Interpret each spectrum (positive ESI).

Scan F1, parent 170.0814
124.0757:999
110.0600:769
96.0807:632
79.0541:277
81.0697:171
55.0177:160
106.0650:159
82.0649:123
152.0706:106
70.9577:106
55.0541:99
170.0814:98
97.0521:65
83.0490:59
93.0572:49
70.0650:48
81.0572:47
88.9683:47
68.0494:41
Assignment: The ion is C8H12NO3+. Possibly formed in the source. RT 2.2 min.
Peak formulas, by exact mass: 55.0177: C3H3O+; 55.0541: C4H7+; 68.0494: C4H6N+; 70.0650: C4H8N+; 79.0541: C6H7+ (loss of C2H5NO3); 81.0697: C6H9+ (loss of C2H3NO3); 82.0649: C5H8N+ (loss of C3H4O3); 83.0490: C5H7O+ (loss of C3H5NO2); 96.0807: C6H10N+ (loss of C2H2O3); 106.0650: C7H8N+ (loss of CH2O2 + H2O); 110.0600: C6H8NO+ (loss of C2H4O2); 124.0757: C7H10NO+ (loss of CH2O2); 152.0706: C8H10NO2+ (loss of H2O); 170.0814: precursor

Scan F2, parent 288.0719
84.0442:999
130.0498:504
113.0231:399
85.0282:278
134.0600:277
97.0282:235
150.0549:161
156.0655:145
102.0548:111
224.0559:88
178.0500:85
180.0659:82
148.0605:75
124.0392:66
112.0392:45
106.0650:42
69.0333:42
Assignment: Ion formula probably C11H14NO8+. Class: Carboxylic acids and derivatives. RT 2.0 min.
Peak formulas, by exact mass: 69.0333: C4H5O+; 84.0442: C4H6NO+; 85.0282: C4H5O2+; 97.0282: C5H5O2+; 102.0548: C4H8NO2+; 106.0650: C7H8N+; 112.0392: C5H6NO2+; 113.0231: C5H5O3+; 124.0392: C6H6NO2+; 130.0498: C5H8NO3+; 134.0600: C8H8NO+; 148.0605: C5H10NO4+; 150.0549: C8H8NO2+; 156.0655: C7H10NO3+; 178.0500: C9H8NO3+; 180.0659: C9H10NO3+; 224.0559: C10H10NO5+ (loss of CH2O2 + H2O)

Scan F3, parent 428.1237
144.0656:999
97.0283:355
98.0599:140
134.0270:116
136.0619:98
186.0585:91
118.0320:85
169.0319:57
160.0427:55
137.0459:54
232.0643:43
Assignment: C16H22N5O7S+; most likely C16H21N5O7S as [M+H]+. No structure assigned. Class: 5'-deoxyribonucleosides. RT 2.0 min.
Peak formulas, by exact mass: 97.0283: C5H5O2+; 98.0599: C5H8NO+; 118.0320: C4H8NOS+; 134.0270: C4H8NO2S+; 136.0619: C5H6N5+; 137.0459: C5H5N4O+; 144.0656: C6H10NO3+; 160.0427: C6H10NO2S+; 169.0319: C8H9O2S+; 186.0585: C8H12NO2S+
Possible structures for C16H21N5O7S [M+H]+ (probability): CC(=O)NC(CCSCC1OC(n2cnc3c(O)ncnc32)C(O)C1O)C(=O)O (in silico) (0.22); other (0.78)

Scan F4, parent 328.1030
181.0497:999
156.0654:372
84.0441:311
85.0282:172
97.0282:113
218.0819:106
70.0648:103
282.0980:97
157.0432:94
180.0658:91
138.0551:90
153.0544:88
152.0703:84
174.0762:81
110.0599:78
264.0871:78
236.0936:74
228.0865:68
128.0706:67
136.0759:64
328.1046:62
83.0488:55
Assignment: C14H18NO8+; most likely C14H17NO8 as [M+H]+. No structure assigned. Class: Carboxylic acids and derivatives. RT 2.0 min.
Peak formulas, by exact mass: 70.0648: C4H8N+; 83.0488: C5H7O+; 84.0441: C4H6NO+; 85.0282: C4H5O2+; 97.0282: C5H5O2+; 110.0599: C6H8NO+; 128.0706: C6H10NO2+; 136.0759: C8H10NO+; 138.0551: C7H8NO2+; 152.0703: C8H10NO2+; 153.0544: C8H9O3+; 156.0654: C7H10NO3+; 174.0762: C7H12NO4+; 180.0658: C9H10NO3+; 181.0497: C9H9O4+; 218.0819: C12H12NO3+; 228.0865: C10H14NO5+; 264.0871: C13H14NO5+ (loss of CH2O2 + H2O); 282.0980: C13H16NO6+ (loss of CH2O2); 328.1046: precursor

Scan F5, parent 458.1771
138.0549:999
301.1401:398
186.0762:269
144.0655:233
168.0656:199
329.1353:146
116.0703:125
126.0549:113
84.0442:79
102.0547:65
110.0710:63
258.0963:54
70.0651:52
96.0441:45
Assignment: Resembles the [M+H]+ spectrum of (anNAM)-Ae (CC(=O)NC1C2OCC(O2)C(O)C1OC(C)C(=O)NC(C)C(=O)NC(CCC(=O)O)C(=O)O, m/z 476.1875); the precursor differs by -H2O. That gives C19H28N3O10+. Suggests water lost: an anhydro form, or an in-source dehydration ion of the same compound. Treat the relationship as a lead only. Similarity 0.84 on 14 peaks. RT 2.1 min.
Peak formulas, by exact mass: 84.0442: C4H6NO+; 102.0547: C4H8NO2+; 116.0703: C5H10NO2+; 126.0549: C6H8NO2+; 138.0549: C7H8NO2+; 144.0655: C6H10NO3+; 168.0656: C8H10NO3+; 186.0762: C8H12NO4+; 258.0963: C11H16NO6+; 301.1401: C13H21N2O6+

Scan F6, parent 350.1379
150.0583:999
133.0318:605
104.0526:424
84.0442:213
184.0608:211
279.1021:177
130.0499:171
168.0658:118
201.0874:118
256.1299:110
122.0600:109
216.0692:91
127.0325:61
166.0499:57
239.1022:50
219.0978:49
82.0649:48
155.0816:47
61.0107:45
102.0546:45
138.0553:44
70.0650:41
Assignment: C13H24N3O6S+; most likely C13H23N3O6S as [M+H]+. No structure assigned. Class: Carboxylic acids and derivatives. RT 1.9 min.
Peak formulas, by exact mass: 61.0107: C2H5S+; 70.0650: C4H8N+; 82.0649: C5H8N+; 84.0442: C4H6NO+; 102.0546: C4H8NO2+; 104.0526: C4H10NS+; 122.0600: C7H8NO+; 127.0325: C5H7N2S+; 130.0499: C5H8NO3+; 133.0318: C5H9O2S+; 138.0553: C7H8NO2+; 150.0583: C5H12NO2S+; 155.0816: C7H11N2O2+; 166.0499: C8H8NO3+; 168.0658: C8H10NO3+; 184.0608: C8H10NO4+; 201.0874: C8H13N2O4+; 216.0692: C9H14NO3S+; 219.0978: C8H15N2O5+; 239.1022: C11H15N2O4+
Possible structures for C13H23N3O6S [M+H]+ (probability): CSCCC(NC(=O)CCC(NC(=O)C(C)N)C(=O)O)C(=O)O (in silico) (0.22); other (0.78)

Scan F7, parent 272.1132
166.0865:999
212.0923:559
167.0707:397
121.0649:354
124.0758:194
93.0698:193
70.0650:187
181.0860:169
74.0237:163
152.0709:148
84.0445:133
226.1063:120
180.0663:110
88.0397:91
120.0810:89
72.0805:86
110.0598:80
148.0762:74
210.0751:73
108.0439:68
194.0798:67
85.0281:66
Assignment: The ion is C12H18NO6+. Class: Carboxylic acids and derivatives. RT 2.2 min.
Peak formulas, by exact mass: 70.0650: C4H8N+; 72.0805: C4H10N+; 74.0237: C2H4NO2+; 84.0445: C4H6NO+; 85.0281: C4H5O2+; 88.0397: C3H6NO2+; 93.0698: C7H9+; 108.0439: C6H6NO+; 110.0598: C6H8NO+; 120.0810: C8H10N+; 121.0649: C8H9O+; 124.0758: C7H10NO+; 148.0762: C9H10NO+; 152.0709: C8H10NO2+; 166.0865: C9H12NO2+; 167.0707: C9H11O3+; 181.0860: C10H13O3+ (loss of C2H5NO3); 210.0751: C10H12NO4+ (loss of C2H6O2); 212.0923: C10H14NO4+ (loss of C2H4O2); 226.1063: C11H16NO4+ (loss of CH2O2)

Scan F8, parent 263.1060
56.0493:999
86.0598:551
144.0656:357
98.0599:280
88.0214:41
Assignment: The ion is C10H19N2O4S+. Class: Carboxylic acids and derivatives. RT 2.0 min.
Peak formulas, by exact mass: 56.0493: C3H6N+; 86.0598: C4H8NO+; 88.0214: C3H6NS+; 98.0599: C5H8NO+; 144.0656: C6H10NO3+

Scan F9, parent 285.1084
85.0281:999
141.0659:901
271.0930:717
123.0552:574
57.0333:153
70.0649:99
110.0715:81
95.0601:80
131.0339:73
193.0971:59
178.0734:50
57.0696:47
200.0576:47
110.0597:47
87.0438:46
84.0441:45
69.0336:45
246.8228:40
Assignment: The ion is C12H17N2O6+. Another ion of the same compound would help confirm this. RT 2.2 min.
Peak formulas, by exact mass: 57.0333: C3H5O+; 57.0696: C4H9+; 69.0336: C4H5O+; 70.0649: C4H8N+; 84.0441: C4H6NO+; 85.0281: C4H5O2+; 87.0438: C4H7O2+; 95.0601: C5H7N2+; 110.0597: C6H8NO+; 123.0552: C6H7N2O+; 131.0339: C5H7O4+; 141.0659: C6H9N2O2+; 193.0971: C10H13N2O2+ (loss of C2H4O4); 271.0930: C11H15N2O6+ (loss of CH2)

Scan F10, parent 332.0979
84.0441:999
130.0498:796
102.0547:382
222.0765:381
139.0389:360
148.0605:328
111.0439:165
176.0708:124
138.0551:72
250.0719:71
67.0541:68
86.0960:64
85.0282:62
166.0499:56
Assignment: The ion is C13H18NO9+. Class: Carboxylic acids and derivatives. RT 2.1 min.
Peak formulas, by exact mass: 67.0541: C5H7+; 84.0441: C4H6NO+; 85.0282: C4H5O2+; 86.0960: C5H12N+; 102.0547: C4H8NO2+; 111.0439: C6H7O2+; 130.0498: C5H8NO3+; 138.0551: C7H8NO2+; 139.0389: C7H7O3+; 148.0605: C5H10NO4+; 166.0499: C8H8NO3+; 176.0708: C10H10NO2+; 222.0765: C11H12NO4+

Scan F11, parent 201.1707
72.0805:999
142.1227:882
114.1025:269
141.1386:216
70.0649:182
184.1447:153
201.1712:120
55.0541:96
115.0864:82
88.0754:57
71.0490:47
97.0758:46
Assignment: C9H21N4O+; most likely C9H20N4O as [M+H]+. No structure assigned. Class: Carboxylic acids and derivatives. RT 1.8 min.
Peak formulas, by exact mass: 55.0541: C4H7+; 70.0649: C4H8N+; 71.0490: C4H7O+; 72.0805: C4H10N+; 88.0754: C4H10NO+; 97.0758: C5H9N2+; 114.1025: C5H12N3+ (loss of C4H9NO); 115.0864: C5H11N2O+ (loss of C4H10N2); 141.1386: C8H17N2+ (loss of CH4N2O); 142.1227: C8H16NO+ (loss of CH5N3); 184.1447: C9H18N3O+ (loss of NH3); 201.1712: precursor
Possible structures for C9H20N4O [M+H]+ (probability): N-[4-(diaminomethylideneamino)butyl]butanamide, CCCC(=O)NCCCCNC(=N)N (0.30); other (0.70)

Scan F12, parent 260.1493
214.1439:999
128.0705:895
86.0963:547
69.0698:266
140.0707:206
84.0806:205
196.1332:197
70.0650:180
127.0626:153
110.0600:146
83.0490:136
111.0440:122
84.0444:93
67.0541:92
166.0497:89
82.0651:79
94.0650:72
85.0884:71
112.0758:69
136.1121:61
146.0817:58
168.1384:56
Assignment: C12H22NO5+; most likely C12H21NO5 as [M+H]+. No structure assigned. Class: Carboxylic acids and derivatives. RT 2.0 min.
Peak formulas, by exact mass: 67.0541: C5H7+; 69.0698: C5H9+; 70.0650: C4H8N+; 82.0651: C5H8N+; 83.0490: C5H7O+; 84.0444: C4H6NO+; 84.0806: C5H10N+; 86.0963: C5H12N+; 94.0650: C6H8N+; 110.0600: C6H8NO+; 111.0440: C6H7O2+; 112.0758: C6H10NO+; 128.0705: C6H10NO2+; 136.1121: C9H14N+; 140.0707: C7H10NO2+; 146.0817: C6H12NO3+; 168.1384: C10H18NO+ (loss of C2H4O4); 196.1332: C11H18NO2+ (loss of CH2O2 + H2O); 214.1439: C11H20NO3+ (loss of CH2O2)
Possible structures for C12H21NO5 [M+H]+ (probability): CC(=O)C(CCC(=O)O)NC(CC(C)C)C(=O)O (in silico) (0.10); other (0.90)

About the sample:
Species: Amycolatopsis japonicum
Instrument: Orbitrap ID-X
Preparation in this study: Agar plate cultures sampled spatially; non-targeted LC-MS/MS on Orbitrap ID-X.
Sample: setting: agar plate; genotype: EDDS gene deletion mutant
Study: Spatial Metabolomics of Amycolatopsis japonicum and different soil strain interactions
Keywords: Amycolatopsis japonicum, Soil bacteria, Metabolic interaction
